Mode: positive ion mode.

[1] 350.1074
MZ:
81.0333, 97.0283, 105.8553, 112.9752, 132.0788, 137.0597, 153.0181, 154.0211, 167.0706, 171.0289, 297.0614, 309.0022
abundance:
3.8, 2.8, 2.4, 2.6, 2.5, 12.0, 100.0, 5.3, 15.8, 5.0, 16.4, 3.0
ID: Ion C13H20NO10+, likely [M+NH4]+ of C13H16O10; structure open. (p = 0.95). tR 281 s.
Peak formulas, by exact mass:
  137.0597 C8H9O2+
  153.0181 C7H5O4+
  167.0706 C9H11O3+
  171.0289 C7H7O5+
Ranked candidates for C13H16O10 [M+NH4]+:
  0.16 6-O-galloyl-glucose, O=C(OCC1OC(O)C(O)C(O)C1O)c1cc(O)c(O)c(O)c1
  0.04 6-O-Galloylglucose, O=CC(O)C(O)C(O)C(O)COC(=O)c1cc(O)c(O)c(O)c1
  0.80 not listed

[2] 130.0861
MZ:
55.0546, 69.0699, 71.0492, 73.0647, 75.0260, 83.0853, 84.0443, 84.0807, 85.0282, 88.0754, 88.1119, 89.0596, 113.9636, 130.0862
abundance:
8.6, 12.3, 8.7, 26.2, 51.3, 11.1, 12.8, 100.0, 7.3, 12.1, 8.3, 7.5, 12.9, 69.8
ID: Ion C6H12NO2+, likely [M+H]+ of C6H11NO2; structure open. (p = 0.98). tR 283 s.
Peak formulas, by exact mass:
  55.0546 C4H7+ loss of C2H5NO2
  69.0699 C5H9+ loss of CH3NO2
  71.0492 C4H7O+ loss of C2H5NO
  73.0647 C4H9O+ loss of C2H3NO
  84.0443 C4H6NO+ loss of C2H6O
  84.0807 C5H10N+ loss of CH2O2
  85.0282 C4H5O2+ loss of C2H7N
  88.0754 C4H10NO+ loss of C2H2O
  89.0596 C4H9O2+ loss of C2H3N
  130.0862 precursor

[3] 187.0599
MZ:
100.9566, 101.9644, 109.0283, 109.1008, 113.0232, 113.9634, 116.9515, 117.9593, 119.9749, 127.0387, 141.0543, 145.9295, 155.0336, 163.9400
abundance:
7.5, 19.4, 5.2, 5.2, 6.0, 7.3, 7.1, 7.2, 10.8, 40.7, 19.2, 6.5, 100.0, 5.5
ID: Ion C8H11O5+, likely [M+H]+ of C8H10O5; structure open. (p = 0.98). tR 286 s.
Peak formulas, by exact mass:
  109.0283 C6H5O2+ loss of C2H6O3
  113.0232 C5H5O3+ loss of C3H6O2
  127.0387 C6H7O3+ loss of C2H4O2
  141.0543 C7H9O3+ loss of CH2O2
  155.0336 C7H7O4+ loss of CH4O
Ranked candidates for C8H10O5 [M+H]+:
  0.32 methyl 2-(3-methoxy-5-oxo-2H-furan-2-yl)acetate, COC(=O)CC1OC(=O)C=C1OC
  0.04 methyl 5-hydroxy-4,5-dimethyl-2-oxofuran-3-carboxylate, COC(=O)C1=C(C)C(C)(O)OC1=O
  0.64 not listed

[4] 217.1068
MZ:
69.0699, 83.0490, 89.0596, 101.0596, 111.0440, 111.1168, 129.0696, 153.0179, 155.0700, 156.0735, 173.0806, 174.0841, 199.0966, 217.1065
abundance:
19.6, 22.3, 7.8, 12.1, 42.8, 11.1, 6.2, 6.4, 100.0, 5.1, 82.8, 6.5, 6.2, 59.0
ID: Ion formula C10H17O5+; adduct and structure open. (p = 0.99). tR 282 s.
Peak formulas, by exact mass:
  69.0699 C5H9+
  83.0490 C5H7O+
  89.0596 C4H9O2+
  101.0596 C5H9O2+
  111.0440 C6H7O2+
  111.1168 C8H15+
  155.0700 C8H11O3+ loss of C2H6O2
  173.0806 C8H13O4+ loss of C2H4O
  199.0966 C10H15O4+ loss of H2O
  217.1065 precursor

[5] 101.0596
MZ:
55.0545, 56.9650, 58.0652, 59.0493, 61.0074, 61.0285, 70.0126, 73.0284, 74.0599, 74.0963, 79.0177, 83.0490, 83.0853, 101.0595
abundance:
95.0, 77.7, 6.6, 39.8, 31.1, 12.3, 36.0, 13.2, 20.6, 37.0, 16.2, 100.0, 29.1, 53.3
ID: Ion C5H9O2+, likely [M+H]+ of C5H8O2; structure open. (p = 0.97). tR 265 s.
Peak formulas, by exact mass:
  55.0545 C4H7+ loss of CH2O2
  59.0493 C3H7O+ loss of C2H2O
  61.0285 C2H5O2+ loss of C3H4
  73.0284 C3H5O2+ loss of C2H4
  83.0490 C5H7O+ loss of H2O
  101.0595 precursor
Ranked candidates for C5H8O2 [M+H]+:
  0.25 Acetylacetone, CC(=O)CC(C)=O
  0.11 4-Oxopentanal, CC(=O)CCC=O
  0.07 Glutaraldehyde, O=CCCCC=O
  0.06 5-valerolactone, O=C1CCCCO1
  0.51 not listed

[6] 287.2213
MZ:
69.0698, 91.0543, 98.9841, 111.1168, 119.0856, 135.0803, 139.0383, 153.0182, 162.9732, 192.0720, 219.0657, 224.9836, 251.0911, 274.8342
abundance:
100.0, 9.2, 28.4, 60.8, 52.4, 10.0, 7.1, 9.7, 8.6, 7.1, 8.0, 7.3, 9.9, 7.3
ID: Best structure, with high confidence: 2,2,4-Trimethyl-1,3-pentadienol diisobutyrate, CC(C)C(=O)OCC(C)(C)C(OC(=O)C(C)C)C(C)C (C16H30O4, [M+H]+). Class: Carboxylic acids and derivatives. (p = 0.91). tR 285 s.
Peak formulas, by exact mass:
  69.0698 C5H9+
  91.0543 C7H7+
  111.1168 C8H15+
  119.0856 C9H11+
  135.0803 C9H11O+
Ranked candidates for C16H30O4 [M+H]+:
  0.91 2,2,4-Trimethyl-1,3-pentadienol diisobutyrate, CC(C)C(=O)OCC(C)(C)C(OC(=O)C(C)C)C(C)C
  0.09 not listed

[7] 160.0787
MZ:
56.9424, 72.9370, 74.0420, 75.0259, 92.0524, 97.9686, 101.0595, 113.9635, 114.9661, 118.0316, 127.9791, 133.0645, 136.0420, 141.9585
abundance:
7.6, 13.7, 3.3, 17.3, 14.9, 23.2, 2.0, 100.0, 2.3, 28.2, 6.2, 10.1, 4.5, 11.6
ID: Not annotated. tR 289 s.

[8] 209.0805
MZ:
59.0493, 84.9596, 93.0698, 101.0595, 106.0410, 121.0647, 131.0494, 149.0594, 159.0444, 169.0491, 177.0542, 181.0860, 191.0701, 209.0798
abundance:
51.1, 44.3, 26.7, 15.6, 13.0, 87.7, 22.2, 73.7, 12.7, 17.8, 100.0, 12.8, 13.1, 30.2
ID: Ion formula C11H13O4+; adduct and structure open. (p = 1.00). tR 286 s.
Peak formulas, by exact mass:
  59.0493 C3H7O+
  93.0698 C7H9+
  101.0595 C5H9O2+
  106.0410 C7H6O+•
  121.0647 C8H9O+ loss of C3H4O3
  131.0494 C9H7O+ loss of C2H6O3
  149.0594 C9H9O2+ loss of C2H4O2
  159.0444 C10H7O2+ loss of CH6O2
  169.0491 C8H9O4+ loss of C3H4
  177.0542 C10H9O3+ loss of CH4O
  181.0860 C10H13O3+ loss of CO
  191.0701 C11H11O3+ loss of H2O
  209.0798 precursor

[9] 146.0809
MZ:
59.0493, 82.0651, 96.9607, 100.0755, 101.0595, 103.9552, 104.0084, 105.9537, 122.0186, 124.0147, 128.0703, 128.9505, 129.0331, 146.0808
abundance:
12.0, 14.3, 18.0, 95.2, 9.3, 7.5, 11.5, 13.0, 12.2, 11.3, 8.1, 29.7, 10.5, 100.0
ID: Ion C6H12NO3+, likely [M+H]+ of C6H11NO3; structure open. Class: Carboxylic acids and derivatives. (p = 0.94). tR 271 s.
Peak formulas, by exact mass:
  59.0493 C3H7O+ loss of C3H5NO2
  82.0651 C5H8N+ loss of CH2O2 + H2O
  100.0755 C5H10NO+ loss of CH2O2
  101.0595 C5H9O2+ loss of CH3NO
  128.0703 C6H10NO2+ loss of H2O
  146.0808 precursor

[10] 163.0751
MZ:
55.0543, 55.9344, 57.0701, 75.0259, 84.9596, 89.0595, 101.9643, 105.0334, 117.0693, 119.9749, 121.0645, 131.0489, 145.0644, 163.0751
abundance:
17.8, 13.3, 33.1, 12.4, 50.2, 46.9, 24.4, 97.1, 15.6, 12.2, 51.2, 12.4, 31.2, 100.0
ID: Ion formula C10H11O2+; adduct and structure open. Possibly formed in the source. (p = 1.00). tR 285 s.
Peak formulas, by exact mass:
  55.0543 C4H7+
  105.0334 C7H5O+ loss of C3H6O
  117.0693 C9H9+ loss of CH2O2
  121.0645 C8H9O+ loss of C2H2O
  131.0489 C9H7O+ loss of CH4O
  145.0644 C10H9O+ loss of H2O
  163.0751 precursor

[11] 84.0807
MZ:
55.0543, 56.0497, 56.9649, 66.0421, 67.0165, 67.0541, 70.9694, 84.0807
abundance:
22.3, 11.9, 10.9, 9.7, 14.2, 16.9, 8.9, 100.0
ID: Ion formula C5H10N+; adduct and structure open. (p = 1.00). tR 257 s.
Peak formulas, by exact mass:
  55.0543 C4H7+ loss of CH3N
  56.0497 C3H6N+ loss of C2H4
  67.0541 C5H7+ loss of NH3
  84.0807 precursor

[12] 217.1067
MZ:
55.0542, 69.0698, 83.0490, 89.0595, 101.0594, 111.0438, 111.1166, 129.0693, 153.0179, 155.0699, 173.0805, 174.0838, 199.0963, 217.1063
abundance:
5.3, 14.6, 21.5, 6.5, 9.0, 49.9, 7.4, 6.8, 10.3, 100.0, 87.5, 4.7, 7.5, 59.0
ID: Ion formula C10H17O5+; adduct and structure open. (p = 0.99). tR 271 s.
Peak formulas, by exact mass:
  55.0542 C4H7+
  69.0698 C5H9+
  83.0490 C5H7O+
  89.0595 C4H9O2+
  101.0594 C5H9O2+
  111.0438 C6H7O2+
  111.1166 C8H15+
  155.0699 C8H11O3+ loss of C2H6O2
  173.0805 C8H13O4+ loss of C2H4O
  199.0963 C10H15O4+ loss of H2O
  217.1063 precursor

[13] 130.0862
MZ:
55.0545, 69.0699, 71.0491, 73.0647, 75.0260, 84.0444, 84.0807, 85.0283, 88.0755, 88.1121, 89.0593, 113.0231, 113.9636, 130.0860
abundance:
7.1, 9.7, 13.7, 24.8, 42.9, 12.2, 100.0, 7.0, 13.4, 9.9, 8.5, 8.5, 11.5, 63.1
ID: Ion C6H12NO2+, likely [M+H]+ of C6H11NO2; structure open. (p = 0.98). tR 272 s.
Peak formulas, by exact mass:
  55.0545 C4H7+ loss of C2H5NO2
  69.0699 C5H9+ loss of CH3NO2
  71.0491 C4H7O+ loss of C2H5NO
  73.0647 C4H9O+ loss of C2H3NO
  84.0444 C4H6NO+ loss of C2H6O
  84.0807 C5H10N+ loss of CH2O2
  85.0283 C4H5O2+ loss of C2H7N
  88.0755 C4H10NO+ loss of C2H2O
  89.0593 C4H9O2+ loss of C2H3N
  130.0860 precursor

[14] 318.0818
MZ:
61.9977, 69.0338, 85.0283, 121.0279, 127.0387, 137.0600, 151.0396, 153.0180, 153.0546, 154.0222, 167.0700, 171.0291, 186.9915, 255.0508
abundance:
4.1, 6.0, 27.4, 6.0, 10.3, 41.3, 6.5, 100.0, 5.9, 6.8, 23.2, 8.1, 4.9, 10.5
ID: Tentative composition C12H16NO9+. (p = 0.83). tR 283 s.
Peak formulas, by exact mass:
  69.0338 C4H5O+
  85.0283 C4H5O2+
  121.0279 C7H5O2+
  127.0387 C6H7O3+
  137.0600 C8H9O2+
  151.0396 C8H7O3+
  153.0180 C7H5O4+
  153.0546 C8H9O3+
  167.0700 C9H11O3+
  171.0291 C7H7O5+

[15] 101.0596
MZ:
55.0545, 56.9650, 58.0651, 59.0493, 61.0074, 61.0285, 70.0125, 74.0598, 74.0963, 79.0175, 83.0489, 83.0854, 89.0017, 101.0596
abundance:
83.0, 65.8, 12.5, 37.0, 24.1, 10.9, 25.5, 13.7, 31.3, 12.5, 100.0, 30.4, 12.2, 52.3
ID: Ion C5H9O2+, likely [M+H]+ of C5H8O2; structure open. (p = 0.97). tR 287 s.
Peak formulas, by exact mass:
  55.0545 C4H7+ loss of CH2O2
  59.0493 C3H7O+ loss of C2H2O
  61.0285 C2H5O2+ loss of C3H4
  83.0489 C5H7O+ loss of H2O
  101.0596 precursor
Ranked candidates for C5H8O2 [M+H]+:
  0.25 Acetylacetone, CC(=O)CC(C)=O
  0.11 4-Oxopentanal, CC(=O)CCC=O
  0.07 Glutaraldehyde, O=CCCCC=O
  0.06 5-valerolactone, O=C1CCCCO1
  0.51 not listed

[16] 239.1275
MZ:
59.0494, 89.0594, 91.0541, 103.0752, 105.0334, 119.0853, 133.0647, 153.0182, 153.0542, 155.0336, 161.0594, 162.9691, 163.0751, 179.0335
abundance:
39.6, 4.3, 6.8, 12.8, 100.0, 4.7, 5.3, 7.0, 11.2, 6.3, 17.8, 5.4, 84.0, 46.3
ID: Ion C13H19O4+, likely [M+H]+ of C13H18O4; structure open. (p = 0.95). tR 283 s.
Peak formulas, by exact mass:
  59.0494 C3H7O+
  89.0594 C4H9O2+
  91.0541 C7H7+
  103.0752 C5H11O2+
  105.0334 C7H5O+
  119.0853 C9H11+
  133.0647 C9H9O+
  153.0182 C7H5O4+ loss of C6H14
  153.0542 C8H9O3+ loss of C5H10O
  155.0336 C7H7O4+ loss of C6H12
  161.0594 C10H9O2+ loss of C3H10O2
  163.0751 C10H11O2+ loss of C3H8O2
Ranked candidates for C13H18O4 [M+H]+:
  0.14 2-[2-(2-methoxyethoxy)ethoxy]-1-phenylethanone, COCCOCCOCC(=O)c1ccccc1
  0.09 1-(2-hydroxypropoxy)propan-2-yl benzoate, CC(O)COCC(C)OC(=O)c1ccccc1
  0.77 not listed

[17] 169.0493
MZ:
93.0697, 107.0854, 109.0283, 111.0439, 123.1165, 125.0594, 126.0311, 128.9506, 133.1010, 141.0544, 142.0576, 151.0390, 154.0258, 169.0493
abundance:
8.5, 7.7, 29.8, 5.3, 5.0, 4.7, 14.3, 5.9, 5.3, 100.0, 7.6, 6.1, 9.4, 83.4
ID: Ion formula C8H9O4+; adduct and structure open. (p = 1.00). tR 259 s.
Peak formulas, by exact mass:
  109.0283 C6H5O2+ loss of C2H4O2
  111.0439 C6H7O2+ loss of C2H2O2
  125.0594 C7H9O2+ loss of CO2
  126.0311 C6H6O3+•
  141.0544 C7H9O3+ loss of CO
  151.0390 C8H7O3+ loss of H2O
  169.0493 precursor

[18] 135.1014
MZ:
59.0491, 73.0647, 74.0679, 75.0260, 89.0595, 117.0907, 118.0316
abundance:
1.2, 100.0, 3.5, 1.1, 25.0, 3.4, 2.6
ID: Ion formula C6H15O3+; adduct and structure open. Class: Organooxygen compounds. (p = 1.00). tR 276 s.
Peak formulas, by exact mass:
  73.0647 C4H9O+ loss of C2H6O2
  89.0595 C4H9O2+ loss of C2H6O

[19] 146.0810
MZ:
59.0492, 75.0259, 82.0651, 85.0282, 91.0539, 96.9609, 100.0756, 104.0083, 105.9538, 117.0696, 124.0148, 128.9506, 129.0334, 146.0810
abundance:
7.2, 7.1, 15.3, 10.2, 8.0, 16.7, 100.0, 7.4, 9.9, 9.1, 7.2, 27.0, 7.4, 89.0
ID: Ion C6H12NO3+, likely [M+H]+ of C6H11NO3; structure open. Class: Carboxylic acids and derivatives. (p = 0.93). tR 282 s.
Peak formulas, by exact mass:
  59.0492 C3H7O+ loss of C3H5NO2
  82.0651 C5H8N+ loss of CH2O2 + H2O
  85.0282 C4H5O2+ loss of C2H7NO
  100.0756 C5H10NO+ loss of CH2O2
  146.0810 precursor

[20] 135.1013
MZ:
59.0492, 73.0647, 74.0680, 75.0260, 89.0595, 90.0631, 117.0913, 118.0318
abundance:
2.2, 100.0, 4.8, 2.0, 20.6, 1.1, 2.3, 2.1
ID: Ion formula C6H15O3+; adduct and structure open. Class: Organooxygen compounds. (p = 1.00). tR 266 s.
Peak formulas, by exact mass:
  73.0647 C4H9O+ loss of C2H6O2
  89.0595 C4H9O2+ loss of C2H6O

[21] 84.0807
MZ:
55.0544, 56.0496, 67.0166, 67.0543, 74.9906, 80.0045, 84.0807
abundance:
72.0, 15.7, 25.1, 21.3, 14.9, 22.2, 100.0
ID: Ion formula C5H10N+; adduct and structure open. (p = 1.00). tR 281 s.
Peak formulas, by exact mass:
  55.0544 C4H7+ loss of CH3N
  56.0496 C3H6N+ loss of C2H4
  67.0543 C5H7+ loss of NH3
  84.0807 precursor
Ranked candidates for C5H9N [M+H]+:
  0.08 1,2,3,6-Tetrahydropyridine, C1=CCNCC1
  0.04 Pentanenitrile, CCCCC#N
  0.88 not listed

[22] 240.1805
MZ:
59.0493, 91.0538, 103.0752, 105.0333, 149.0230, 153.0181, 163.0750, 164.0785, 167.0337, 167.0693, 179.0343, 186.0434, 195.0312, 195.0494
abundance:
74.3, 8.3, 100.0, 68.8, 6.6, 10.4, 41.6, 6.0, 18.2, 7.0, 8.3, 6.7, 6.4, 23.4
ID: Best structure, with high confidence: Tetraglyme, COCCOCCOCCOCCOC (C10H22O5, [M+NH4]+). Class: Organooxygen compounds. (p = 0.92). tR 260 s.
Peak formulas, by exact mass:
  59.0493 C3H7O+
  91.0538 C7H7+
  103.0752 C5H11O2+
Ranked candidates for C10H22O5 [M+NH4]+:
  0.92 Tetraglyme, COCCOCCOCCOCCOC
  0.08 not listed

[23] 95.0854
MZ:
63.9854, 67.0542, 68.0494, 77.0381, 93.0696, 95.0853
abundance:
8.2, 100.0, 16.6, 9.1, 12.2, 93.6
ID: Ion formula C7H11+; adduct and structure open. (p = 0.99). tR 274 s.
Peak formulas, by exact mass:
  67.0542 C5H7+ loss of C2H4
  95.0853 precursor

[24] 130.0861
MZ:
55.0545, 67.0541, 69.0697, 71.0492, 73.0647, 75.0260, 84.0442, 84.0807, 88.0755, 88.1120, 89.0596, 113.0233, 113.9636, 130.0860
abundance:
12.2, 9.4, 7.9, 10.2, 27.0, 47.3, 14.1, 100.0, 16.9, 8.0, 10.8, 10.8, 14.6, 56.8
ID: Ion C6H12NO2+, likely [M+H]+ of C6H11NO2; structure open. (p = 0.97). tR 262 s.
Peak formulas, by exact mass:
  55.0545 C4H7+ loss of C2H5NO2
  67.0541 C5H7+ loss of CH5NO2
  69.0697 C5H9+ loss of CH3NO2
  71.0492 C4H7O+ loss of C2H5NO
  73.0647 C4H9O+ loss of C2H3NO
  84.0442 C4H6NO+ loss of C2H6O
  84.0807 C5H10N+ loss of CH2O2
  88.0755 C4H10NO+ loss of C2H2O
  89.0596 C4H9O2+ loss of C2H3N
  130.0860 precursor

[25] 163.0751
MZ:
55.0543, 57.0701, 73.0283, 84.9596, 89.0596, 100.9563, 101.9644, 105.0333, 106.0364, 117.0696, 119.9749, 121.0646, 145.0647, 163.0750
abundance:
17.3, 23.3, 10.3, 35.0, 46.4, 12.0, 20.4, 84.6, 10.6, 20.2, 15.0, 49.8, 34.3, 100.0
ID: Ion formula C10H11O2+; adduct and structure open. Possibly formed in the source. (p = 1.00). tR 264 s.
Peak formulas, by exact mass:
  55.0543 C4H7+
  73.0283 C3H5O2+ loss of C7H6
  105.0333 C7H5O+ loss of C3H6O
  117.0696 C9H9+ loss of CH2O2
  121.0646 C8H9O+ loss of C2H2O
  145.0647 C10H9O+ loss of H2O
  163.0750 precursor

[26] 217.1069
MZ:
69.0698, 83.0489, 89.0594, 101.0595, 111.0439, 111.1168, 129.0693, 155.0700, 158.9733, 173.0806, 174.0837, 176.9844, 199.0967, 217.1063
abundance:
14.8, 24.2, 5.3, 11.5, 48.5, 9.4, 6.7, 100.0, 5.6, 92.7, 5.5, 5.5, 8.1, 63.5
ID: Ion formula C10H17O5+; adduct and structure open. (p = 0.99). tR 261 s.
Peak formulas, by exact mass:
  69.0698 C5H9+
  83.0489 C5H7O+
  89.0594 C4H9O2+
  101.0595 C5H9O2+
  111.0439 C6H7O2+
  111.1168 C8H15+
  155.0700 C8H11O3+ loss of C2H6O2
  173.0806 C8H13O4+ loss of C2H4O
  199.0967 C10H15O4+ loss of H2O
  217.1063 precursor

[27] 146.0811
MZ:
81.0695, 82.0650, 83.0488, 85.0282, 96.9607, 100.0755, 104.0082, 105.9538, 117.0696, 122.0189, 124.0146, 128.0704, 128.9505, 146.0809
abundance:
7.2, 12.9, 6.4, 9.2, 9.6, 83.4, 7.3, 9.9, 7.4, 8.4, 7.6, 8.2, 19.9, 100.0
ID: Ion C6H12NO3+, likely [M+H]+ of C6H11NO3; structure open. Class: Carboxylic acids and derivatives. (p = 0.94). tR 260 s.
Peak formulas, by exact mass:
  82.0650 C5H8N+ loss of CH2O2 + H2O
  83.0488 C5H7O+ loss of CH5NO2
  85.0282 C4H5O2+ loss of C2H7NO
  100.0755 C5H10NO+ loss of CH2O2
  128.0704 C6H10NO2+ loss of H2O
  146.0809 precursor

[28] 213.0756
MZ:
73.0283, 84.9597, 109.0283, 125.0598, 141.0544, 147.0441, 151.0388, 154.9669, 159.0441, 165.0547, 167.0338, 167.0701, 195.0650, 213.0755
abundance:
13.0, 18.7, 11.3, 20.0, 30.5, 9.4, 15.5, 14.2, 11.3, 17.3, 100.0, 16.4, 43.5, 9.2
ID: Ion C10H13O5+, likely [M+H]+ of C10H12O5; structure open. Class: Organooxygen compounds. (p = 0.99). tR 277 s.
Peak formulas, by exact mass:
  73.0283 C3H5O2+
  109.0283 C6H5O2+
  125.0598 C7H9O2+ loss of C3H4O3
  141.0544 C7H9O3+ loss of C3H4O2
  147.0441 C9H7O2+ loss of CH6O3
  151.0388 C8H7O3+ loss of C2H6O2
  159.0441 C10H7O2+ loss of 3 H2O
  165.0547 C9H9O3+ loss of CH4O2
  167.0338 C8H7O4+ loss of C2H6O
  167.0701 C9H11O3+ loss of CH2O2
  195.0650 C10H11O4+ loss of H2O
  213.0755 precursor

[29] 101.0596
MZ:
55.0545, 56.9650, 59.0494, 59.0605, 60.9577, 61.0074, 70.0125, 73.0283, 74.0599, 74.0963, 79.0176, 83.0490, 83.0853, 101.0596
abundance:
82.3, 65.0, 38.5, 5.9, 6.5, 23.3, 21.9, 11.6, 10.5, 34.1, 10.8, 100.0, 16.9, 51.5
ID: Ion C5H9O2+, likely [M+H]+ of C5H8O2; structure open. (p = 0.97). tR 276 s.
Peak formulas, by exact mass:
  55.0545 C4H7+ loss of CH2O2
  59.0494 C3H7O+ loss of C2H2O
  73.0283 C3H5O2+ loss of C2H4
  83.0490 C5H7O+ loss of H2O
  101.0596 precursor
Ranked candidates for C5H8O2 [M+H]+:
  0.25 Acetylacetone, CC(=O)CC(C)=O
  0.11 4-Oxopentanal, CC(=O)CCC=O
  0.07 Glutaraldehyde, O=CCCCC=O
  0.06 5-valerolactone, O=C1CCCCO1
  0.51 not listed

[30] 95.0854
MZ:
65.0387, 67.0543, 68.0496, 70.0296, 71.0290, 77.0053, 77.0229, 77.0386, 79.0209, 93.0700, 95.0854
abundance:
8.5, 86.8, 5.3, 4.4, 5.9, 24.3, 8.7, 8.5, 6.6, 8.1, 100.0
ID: Ion formula C7H11+; adduct and structure open. (p = 1.00). tR 286 s.
Peak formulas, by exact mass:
  65.0387 C5H5+ loss of C2H6
  67.0543 C5H7+ loss of C2H4
  95.0854 precursor

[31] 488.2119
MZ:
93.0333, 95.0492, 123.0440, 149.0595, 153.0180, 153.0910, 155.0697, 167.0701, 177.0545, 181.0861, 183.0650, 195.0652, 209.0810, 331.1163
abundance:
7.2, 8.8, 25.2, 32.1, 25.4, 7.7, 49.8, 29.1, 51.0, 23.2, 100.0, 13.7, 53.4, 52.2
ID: Ion C22H34NO11+, likely [M+NH4]+ of C22H30O11; structure open. (p = 0.95). tR 269 s.
Peak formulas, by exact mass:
  93.0333 C6H5O+
  95.0492 C6H7O+
  123.0440 C7H7O2+
  149.0595 C9H9O2+
  153.0180 C7H5O4+
  153.0910 C9H13O2+
  155.0697 C8H11O3+
  167.0701 C9H11O3+
  177.0545 C10H9O3+
  181.0861 C10H13O3+
  183.0650 C9H11O4+
  195.0652 C10H11O4+
  209.0810 C11H13O4+
Ranked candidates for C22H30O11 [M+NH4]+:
  0.16 COc1cc(C(O)C(CO)Oc2c(OC)cc(C(O)C(O)CO)cc2OC)cc(OC)c1O (in silico)
  0.84 not listed

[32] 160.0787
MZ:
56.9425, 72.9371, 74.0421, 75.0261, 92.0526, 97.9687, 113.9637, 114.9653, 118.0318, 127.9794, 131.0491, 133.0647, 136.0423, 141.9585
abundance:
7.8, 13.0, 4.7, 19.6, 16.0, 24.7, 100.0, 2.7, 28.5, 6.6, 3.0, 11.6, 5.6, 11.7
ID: No confident match or formula. tR 278 s.

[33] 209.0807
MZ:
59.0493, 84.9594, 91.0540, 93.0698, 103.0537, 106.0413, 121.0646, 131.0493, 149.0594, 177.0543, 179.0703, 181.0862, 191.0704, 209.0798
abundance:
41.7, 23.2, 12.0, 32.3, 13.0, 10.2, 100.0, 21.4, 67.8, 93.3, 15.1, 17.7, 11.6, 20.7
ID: Ion formula C11H13O4+; adduct and structure open. (p = 1.00). tR 265 s.
Peak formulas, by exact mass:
  59.0493 C3H7O+
  91.0540 C7H7+
  93.0698 C7H9+
  103.0537 C8H7+
  106.0413 C7H6O+•
  121.0646 C8H9O+ loss of C3H4O3
  131.0493 C9H7O+ loss of C2H6O3
  149.0594 C9H9O2+ loss of C2H4O2
  177.0543 C10H9O3+ loss of CH4O
  179.0703 C10H11O3+ loss of CH2O
  181.0862 C10H13O3+ loss of CO
  191.0704 C11H11O3+ loss of H2O
  209.0798 precursor

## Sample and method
The study covers: Aspergillaceae sp., Meruliaceae sp.
Acquired on: Q Exactive Plus
Study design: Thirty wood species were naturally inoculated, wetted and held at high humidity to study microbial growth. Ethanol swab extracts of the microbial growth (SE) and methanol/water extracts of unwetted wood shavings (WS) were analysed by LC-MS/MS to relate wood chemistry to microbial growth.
Extract: 50/50 methanol/water
Material: unwetted wood shavings
Project: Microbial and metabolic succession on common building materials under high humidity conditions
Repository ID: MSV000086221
